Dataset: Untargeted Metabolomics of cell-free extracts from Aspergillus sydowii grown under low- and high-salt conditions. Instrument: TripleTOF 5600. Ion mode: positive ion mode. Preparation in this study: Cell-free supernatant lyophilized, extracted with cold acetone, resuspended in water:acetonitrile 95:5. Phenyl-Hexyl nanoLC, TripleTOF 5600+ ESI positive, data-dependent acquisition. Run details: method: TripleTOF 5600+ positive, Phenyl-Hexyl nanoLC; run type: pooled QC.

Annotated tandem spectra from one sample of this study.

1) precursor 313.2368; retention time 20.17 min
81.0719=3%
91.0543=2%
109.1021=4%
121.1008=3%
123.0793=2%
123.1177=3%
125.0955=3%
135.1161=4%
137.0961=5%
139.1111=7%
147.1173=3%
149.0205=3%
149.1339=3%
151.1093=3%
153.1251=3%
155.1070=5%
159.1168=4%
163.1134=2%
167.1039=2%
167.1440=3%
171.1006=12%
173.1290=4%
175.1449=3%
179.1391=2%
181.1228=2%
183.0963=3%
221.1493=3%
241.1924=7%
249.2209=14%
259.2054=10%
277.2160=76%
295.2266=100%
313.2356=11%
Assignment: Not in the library, but it fragments like FA 18:2;O offset by +15.9949 = +O. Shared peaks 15, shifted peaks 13. Ion C18H33O4+, neutral C18H32O4. Treat the relationship as a lead only.
Peak formulas, by exact mass: 109.1021 C8H13+ | 121.1008 C9H13+ | 123.0793 C8H11O+ | 123.1177 C9H15+ | 125.0955 C8H13O+ | 135.1161 C10H15+ | 137.0961 C9H13O+ | 139.1111 C9H15O+ | 147.1173 C11H15+ | 149.1339 C11H17+ | 155.1070 C9H15O2+ | 159.1168 C12H15+ | 163.1134 C11H15O+ | 167.1440 C11H19O+ | 181.1228 C11H17O2+ | 249.2209 C17H29O+ (CH2O2 + H2O lost) | 259.2054 C18H27O+ (3 H2O lost) | 277.2160 C18H29O2+ (2 H2O lost) | 295.2266 C18H31O3+ (H2O lost) | 313.2356 C18H33O4+ precursor

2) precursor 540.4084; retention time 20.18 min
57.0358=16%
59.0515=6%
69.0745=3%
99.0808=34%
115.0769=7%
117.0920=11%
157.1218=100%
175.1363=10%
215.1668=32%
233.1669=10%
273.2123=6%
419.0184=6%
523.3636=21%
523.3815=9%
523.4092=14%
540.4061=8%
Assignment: Ion C27H58NO9+, likely [M+NH4]+ of C27H54O9; structure open. (p = 0.97).
Peak formulas, by exact mass: 99.0808 C6H11O+ | 115.0769 C6H11O2+ | 117.0920 C6H13O2+ | 157.1218 C9H17O2+ | 215.1668 C12H23O3+ | 523.3815 C27H55O9+ (NH3 lost)
Ranked candidates for C27H54O9 [M+NH4]+: C=CCOCC(C)OCC(C)OCC(C)OCC(C)OCC(C)OCC(C)OCC(C)OCC(C)O (in silico) 0.14 | C=CCOC(C)COC(C)COC(C)COC(C)COC(C)COC(C)COC(C)COC(C)CO (in silico) 0.09 | not listed 0.77

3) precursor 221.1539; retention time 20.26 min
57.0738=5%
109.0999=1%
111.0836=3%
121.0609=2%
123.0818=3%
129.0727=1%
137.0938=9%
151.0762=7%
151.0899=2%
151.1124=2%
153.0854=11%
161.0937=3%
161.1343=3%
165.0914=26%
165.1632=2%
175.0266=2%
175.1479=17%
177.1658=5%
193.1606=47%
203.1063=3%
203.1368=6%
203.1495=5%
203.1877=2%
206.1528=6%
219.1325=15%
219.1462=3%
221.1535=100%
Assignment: Ion C14H21O2+, likely [M+H]+ of C14H20O2; structure open. (p = 0.93).
Peak formulas, by exact mass: 123.0818 C8H11O+ (C6H10O lost) | 151.0762 C9H11O2+ (C5H10 lost) | 151.1124 C10H15O+ (C4H6O lost) | 161.1343 C12H17+ (C2H4O2 lost) | 165.0914 C10H13O2+ (C4H8 lost) | 175.1479 C13H19+ (CH2O2 lost) | 177.1658 C13H21+ (CO2 lost) | 193.1606 C13H21O+ (CO lost) | 221.1535 C14H21O2+ precursor
Ranked candidates for C14H20O2 [M+H]+: 2,6-Di-tert-butyl-1,4-benzoquinone, CC(C)(C)C1=CC(=O)C=C(C(C)(C)C)C1=O 0.07 | 3,5-Di-tert-butyl-o-benzoquinone, CC(C)(C)C1=CC(=O)C(=O)C(C(C)(C)C)=C1 0.07 | 2,3,5-trimethyl-6-pentylcyclohexa-2,5-diene-1,4-dione, CCCCCC1=C(C)C(=O)C(C)=C(C)C1=O 0.04 | CC1(C)CCCC2(C)C(=O)C(C=O)=CCC12 0.04 | CCCCC=C1OC(=O)C2=C1CCC(C)C2 0.03 | not listed 0.75

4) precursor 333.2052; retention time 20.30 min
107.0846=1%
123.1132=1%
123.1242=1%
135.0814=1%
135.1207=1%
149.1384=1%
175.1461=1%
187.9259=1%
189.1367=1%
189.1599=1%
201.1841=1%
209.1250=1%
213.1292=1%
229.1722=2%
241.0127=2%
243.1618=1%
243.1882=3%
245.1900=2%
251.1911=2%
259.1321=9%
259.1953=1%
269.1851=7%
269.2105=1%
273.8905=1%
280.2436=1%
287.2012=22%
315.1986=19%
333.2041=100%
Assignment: Ion C20H29O4+, likely [M+H]+ of C20H28O4; structure open. (p = 0.93).
Peak formulas, by exact mass: 107.0846 C8H11+ | 201.1841 C12H25O2+ | 213.1292 C15H17O+ | 245.1900 C17H25O+ (C3H4O3 lost) | 259.1321 C16H19O3+ (C4H10O lost) | 287.2012 C19H27O2+ (CH2O2 lost) | 315.1986 C20H27O3+ (H2O lost) | 333.2041 C20H29O4+ precursor
Ranked candidates for C20H28O4 [M+H]+: Marrubiin, CC1CC2OC(=O)C3(C)CCCC(C)(C23)C1(O)CCc1ccoc1 0.35 | not listed 0.65

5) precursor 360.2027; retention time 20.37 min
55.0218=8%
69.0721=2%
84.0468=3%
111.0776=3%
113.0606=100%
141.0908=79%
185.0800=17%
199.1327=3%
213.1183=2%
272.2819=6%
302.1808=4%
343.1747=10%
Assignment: Ion C17H30NO7+, likely [M+NH4]+ of C17H26O7; structure open. (p = 0.95).
Peak formulas, by exact mass: 113.0606 C6H9O2+ | 141.0908 C8H13O2+ | 185.0800 C9H13O4+ | 343.1747 C17H27O7+ (NH3 lost)

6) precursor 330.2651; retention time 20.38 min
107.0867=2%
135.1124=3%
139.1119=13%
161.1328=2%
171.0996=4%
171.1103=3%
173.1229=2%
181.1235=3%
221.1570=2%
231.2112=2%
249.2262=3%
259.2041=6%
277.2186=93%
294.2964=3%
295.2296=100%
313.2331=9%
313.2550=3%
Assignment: Ion C18H36NO4+, likely [M+NH4]+ of C18H32O4; structure open. (p = 0.97).
Peak formulas, by exact mass: 139.1119 C9H15O+ | 259.2041 C18H27O+ (H9NO3 lost) | 277.2186 C18H29O2+ (2 H2O + NH3 lost) | 295.2296 C18H31O3+ (H2O + NH3 lost)

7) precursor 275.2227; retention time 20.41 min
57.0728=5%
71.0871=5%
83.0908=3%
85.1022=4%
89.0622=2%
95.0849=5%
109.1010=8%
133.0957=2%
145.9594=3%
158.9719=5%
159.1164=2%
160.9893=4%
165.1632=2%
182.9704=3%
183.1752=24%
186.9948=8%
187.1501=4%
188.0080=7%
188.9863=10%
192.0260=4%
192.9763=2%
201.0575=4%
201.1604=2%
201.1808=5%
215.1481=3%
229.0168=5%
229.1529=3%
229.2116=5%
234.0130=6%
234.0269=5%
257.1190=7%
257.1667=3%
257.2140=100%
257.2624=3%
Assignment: [M+H]+ of MG 12:0, C15H30O4. (p = 0.99).
Peak formulas, by exact mass: 71.0871 C5H11+ | 85.1022 C6H13+ | 95.0849 C7H11+ | 109.1010 C8H13+ | 183.1752 C12H23O+ (C3H8O3 lost) | 257.2140 C15H29O3+ (H2O lost)

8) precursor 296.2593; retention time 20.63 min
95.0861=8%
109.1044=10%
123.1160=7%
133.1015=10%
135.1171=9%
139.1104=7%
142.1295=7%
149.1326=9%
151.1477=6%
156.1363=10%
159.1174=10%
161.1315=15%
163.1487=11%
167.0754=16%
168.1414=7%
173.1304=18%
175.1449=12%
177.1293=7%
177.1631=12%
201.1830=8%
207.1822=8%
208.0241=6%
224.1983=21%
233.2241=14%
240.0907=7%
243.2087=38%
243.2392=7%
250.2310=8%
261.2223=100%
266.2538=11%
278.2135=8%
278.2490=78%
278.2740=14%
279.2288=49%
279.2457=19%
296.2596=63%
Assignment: Ion formula C18H34NO2+; adduct and structure open. (p = 0.95).
Peak formulas, by exact mass: 95.0861 C7H11+ | 123.1160 C9H15+ | 133.1015 C10H13+ | 135.1171 C10H15+ | 149.1326 C11H17+ | 151.1477 C11H19+ | 159.1174 C12H15+ | 161.1315 C12H17+ | 163.1487 C12H19+ | 177.1631 C13H21+ | 261.2223 C18H29O+ (H2O + NH3 lost) | 278.2490 C18H32NO+ (H2O lost) | 296.2596 C18H34NO2+ precursor

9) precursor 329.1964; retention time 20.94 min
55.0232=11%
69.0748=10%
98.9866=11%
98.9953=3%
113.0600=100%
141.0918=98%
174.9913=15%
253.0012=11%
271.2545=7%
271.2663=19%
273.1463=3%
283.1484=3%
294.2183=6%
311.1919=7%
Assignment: Ion formula C17H29O6+; adduct and structure open. Another ion of the same compound would help confirm this. (p = 0.95).
Peak formulas, by exact mass: 113.0600 C6H9O2+ | 141.0918 C8H13O2+

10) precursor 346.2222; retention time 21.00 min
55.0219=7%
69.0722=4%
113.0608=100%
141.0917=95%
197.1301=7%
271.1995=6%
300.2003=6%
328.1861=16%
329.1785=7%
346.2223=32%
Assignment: Ion C17H32NO6+, likely [M+NH4]+ of C17H28O6; structure open. (p = 0.96).
Peak formulas, by exact mass: 113.0608 C6H9O2+ | 141.0917 C8H13O2+ | 346.2223 C17H32NO6+ precursor

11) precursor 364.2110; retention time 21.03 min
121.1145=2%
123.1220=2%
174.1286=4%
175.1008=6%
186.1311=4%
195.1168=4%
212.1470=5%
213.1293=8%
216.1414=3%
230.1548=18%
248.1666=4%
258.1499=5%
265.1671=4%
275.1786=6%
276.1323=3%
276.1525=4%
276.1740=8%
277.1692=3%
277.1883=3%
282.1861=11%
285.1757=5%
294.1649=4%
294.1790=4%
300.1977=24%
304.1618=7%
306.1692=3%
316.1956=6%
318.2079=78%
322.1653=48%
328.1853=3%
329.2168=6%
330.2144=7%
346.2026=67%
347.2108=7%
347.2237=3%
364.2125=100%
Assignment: Ion formula C20H30NO5+; adduct and structure open. (p = 1.00).
Peak formulas, by exact mass: 174.1286 C12H16N+ | 195.1168 C15H15+ | 213.1293 C15H17O+ | 230.1548 C15H20NO+ | 248.1666 C15H22NO2+ | 258.1499 C16H20NO2+ | 282.1861 C19H24NO+ (CH6O4 lost) | 300.1977 C19H26NO2+ (CH2O2 + H2O lost) | 318.2079 C19H28NO3+ (CH2O2 lost) | 322.1653 C17H24NO5+ (C3H6 lost) | 346.2026 C20H28NO4+ (H2O lost) | 364.2125 C20H30NO5+ precursor

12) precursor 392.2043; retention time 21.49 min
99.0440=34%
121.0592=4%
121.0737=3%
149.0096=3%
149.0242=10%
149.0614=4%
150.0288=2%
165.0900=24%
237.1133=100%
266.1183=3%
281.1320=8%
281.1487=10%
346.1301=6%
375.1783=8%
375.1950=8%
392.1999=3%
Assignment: Ion C21H30NO6+, likely [M+NH4]+ of C21H26O6; structure open. (p = 0.94).
Peak formulas, by exact mass: 99.0440 C5H7O2+ | 149.0242 C8H5O3+ | 165.0900 C10H13O2+ | 237.1133 C13H17O4+ | 375.1783 C21H27O6+ (NH3 lost)
Ranked candidates for C21H26O6 [M+NH4]+: O=C(CCOCCOc1ccccc1)OCCOCCOc1ccccc1 (in silico) 0.15 | not listed 0.85

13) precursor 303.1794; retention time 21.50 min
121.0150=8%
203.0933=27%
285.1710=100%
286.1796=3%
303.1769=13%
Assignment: Level 4: C15H26O6 | [M+H]+.
Peak formulas, by exact mass: 121.0150 C3H5O5+ | 203.0933 C9H15O5+ | 285.1710 C15H25O5+ (H2O lost)

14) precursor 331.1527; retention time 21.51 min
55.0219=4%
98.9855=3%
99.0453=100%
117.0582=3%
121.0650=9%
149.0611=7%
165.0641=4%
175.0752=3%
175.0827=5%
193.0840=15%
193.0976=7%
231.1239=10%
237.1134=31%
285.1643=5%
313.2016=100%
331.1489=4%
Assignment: Ion formula C19H23O5+; adduct and structure open. Another ion of the same compound would help confirm this. (p = 0.95).
Peak formulas, by exact mass: 99.0453 C5H7O2+ | 121.0650 C8H9O+ | 149.0611 C9H9O2+ | 231.1239 C11H19O5+ | 237.1134 C13H17O4+ (C6H6O lost)

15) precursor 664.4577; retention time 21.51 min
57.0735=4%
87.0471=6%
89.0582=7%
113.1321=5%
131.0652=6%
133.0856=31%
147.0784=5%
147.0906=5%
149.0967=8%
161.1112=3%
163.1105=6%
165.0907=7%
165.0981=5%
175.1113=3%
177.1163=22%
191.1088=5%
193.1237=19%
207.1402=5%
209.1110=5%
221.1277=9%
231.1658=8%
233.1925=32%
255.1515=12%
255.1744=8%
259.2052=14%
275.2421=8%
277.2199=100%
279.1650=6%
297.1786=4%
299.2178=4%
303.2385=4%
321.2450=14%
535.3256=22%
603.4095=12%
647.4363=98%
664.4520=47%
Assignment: Ion formula C34H66NO11+; adduct and structure open. (p = 0.94).
Peak formulas, by exact mass: 113.1321 C8H17+ | 133.0856 C6H13O3+ | 149.0967 C10H13O+ | 165.0907 C10H13O2+ | 191.1088 C12H15O2+ | 193.1237 C12H17O2+ | 207.1402 C13H19O2+ | 233.1925 C16H25O+ | 255.1744 C18H23O+ | 259.2052 C18H27O+ | 277.2199 C18H29O2+ | 321.2450 C20H33O3+ | 603.4095 C32H59O10+ (C2H7NO lost) | 647.4363 C34H63O11+ (NH3 lost)

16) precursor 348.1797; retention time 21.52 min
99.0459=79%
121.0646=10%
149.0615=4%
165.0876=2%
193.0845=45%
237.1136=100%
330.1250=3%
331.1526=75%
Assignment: Ion C19H26NO5+, likely [M+NH4]+ of C19H22O5; structure open. (p = 0.98).
Peak formulas, by exact mass: 99.0459 C5H7O2+ | 121.0646 C8H9O+ | 237.1136 C13H17O4+ | 331.1526 C19H23O5+ (NH3 lost)
Ranked candidates for C19H22O5 [M+NH4]+: O=C(CCOCCOc1ccccc1)OCCOc1ccccc1 (in silico) 0.19 | not listed 0.81

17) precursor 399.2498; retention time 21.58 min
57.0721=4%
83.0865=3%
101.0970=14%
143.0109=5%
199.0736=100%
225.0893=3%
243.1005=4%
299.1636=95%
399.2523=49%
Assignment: [M+H]+, C18H39O7P, CCCCOCCOP(=O)(OCCOCCCC)OCCOCCCC, Tri(butoxyethyl)phosphate [level 2].
Peak formulas, by exact mass: 83.0865 C6H11+ | 101.0970 C6H13O+ (*CCOCCCC) | 143.0109 C2H8O5P+ | 199.0736 C6H16O5P+ | 225.0893 C8H18O5P+ | 243.1005 C8H20O6P+ | 299.1636 C12H28O6P+ (*OP(=O)(OCCOCCCC)OCCOCCCC) | 399.2523 C18H40O7P+ precursor

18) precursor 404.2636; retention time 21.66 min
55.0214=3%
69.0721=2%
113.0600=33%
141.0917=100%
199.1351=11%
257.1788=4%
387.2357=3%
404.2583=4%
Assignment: Ion C20H38NO7+, likely [M+NH4]+ of C20H34O7; structure open. (p = 0.95).
Peak formulas, by exact mass: 113.0600 C6H9O2+ | 141.0917 C8H13O2+ | 199.1351 C11H19O3+
Ranked candidates for C20H34O7 [M+NH4]+: C=CC(=O)OC(C)COC(C)COC(C)COC(C)CC(C)OC(=O)C=C (in silico) 0.13 | not listed 0.87
